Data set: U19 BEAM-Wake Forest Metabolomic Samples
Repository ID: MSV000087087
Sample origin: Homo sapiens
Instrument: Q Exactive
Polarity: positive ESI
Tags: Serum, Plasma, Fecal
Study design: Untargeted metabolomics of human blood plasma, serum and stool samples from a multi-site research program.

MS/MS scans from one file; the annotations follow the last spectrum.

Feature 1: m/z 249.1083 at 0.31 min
strong (>30%): 116.0709 [C5H10NO2+]
medium (5-30%): 80.9481 117.0742 132.0659 [C5H10NO3+] 160.0606 [C6H10NO4+] 249.1083 [C9H17N2O6+ precursor]
Feature 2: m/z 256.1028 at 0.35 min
strong (>30%): 115.0393 [C5H7O3+] 157.0134 [C6H5O5+] 189.0399 [C7H9O6+]
medium (5-30%): 86.0966 129.0190 [C5H5O4+] 143.0344 [C6H7O4+] 161.0447 [C6H9O5+] 167.0859 171.0287 [C7H7O5+] 207.0509 [C7H11O7+]
Feature 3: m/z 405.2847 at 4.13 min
strong (>30%): 277.2163 [C18H29O2+]
medium (5-30%): 85.1013 [C6H13+] 95.0855 [C7H11+] 113.0963 [C7H13O+] 139.1120 [C9H15O+] 147.1170 [C11H15+] 165.1275 [C11H17O+] 259.1538 [C13H23O5+] 295.2270 [C18H31O3+] 369.2637 [C21H37O5+]
Feature 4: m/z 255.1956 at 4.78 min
strong (>30%): 69.0703 [C5H9+] 81.0701 [C6H9+] 83.0857 [C6H11+] 95.0857 [C7H11+] 97.1013 [C7H13+] 109.1015 [C8H13+] 121.1015 [C9H13+] 167.0859 203.1797 237.1851 [C15H25O2+]
Feature 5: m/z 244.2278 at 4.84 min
strong (>30%): 62.0605 [C2H8NO+] 176.9722
medium (5-30%): 81.0700 [C6H9+] 95.0856 [C7H11+] 109.0651 [C7H9O+] 109.1015 [C8H13+] 128.9510 169.0861 191.1798 [C14H23+] 227.2010 [C14H27O2+]
Feature 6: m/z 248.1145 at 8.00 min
strong (>30%): 124.0873 [C6H10N3+] 137.0827 [C6H9N4+] 161.0824 [C8H9N4+] 179.0931 [C8H11N4O+]
medium (5-30%): 95.0604 [C5H7N2+] 125.0907 162.0858 180.0965 207.0885 [C9H11N4O2+] 220.1192 [C10H14N5O+]

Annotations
1 (249.1083): Likely formula C9H16N2O6 ([M+H]+, ion C9H17N2O6+). Likely class: Carboxylic acids and derivatives.
Ranked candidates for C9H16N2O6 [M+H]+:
2-[2-[bis(carboxymethyl)amino]ethyl-methylamino]acetic acid, CN(CCN(CC(=O)O)CC(=O)O)CC(=O)O: 0.49
CC(NCCN(CC(=O)O)CC(=O)O)C(=O)O (in silico): 0.06
something else: 0.45
2 (256.1028): Composition C8H18NO8+; not identified further.
3 (405.2847): Likely formula C21H40O7 ([M+H]+, ion C21H41O7+). Likely class: Fatty Acyls.
4 (255.1956): Composition C15H27O3+; not identified further.
5 (244.2278): Lipid: NAE 12:0 (C14H29NO2, [M+H]+).
6 (248.1145): Tentative composition C11H14N5O2+.
